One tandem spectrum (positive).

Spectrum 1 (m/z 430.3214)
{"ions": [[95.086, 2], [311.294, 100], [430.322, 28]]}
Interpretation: No confident match or formula. Retention time: 10.9 min.

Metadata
Source given for the study: environmental samples
MS platform: Q Exactive
Preparation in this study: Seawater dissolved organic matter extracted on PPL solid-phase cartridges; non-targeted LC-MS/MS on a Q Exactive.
Extract: PPL solid-phase extraction
Material: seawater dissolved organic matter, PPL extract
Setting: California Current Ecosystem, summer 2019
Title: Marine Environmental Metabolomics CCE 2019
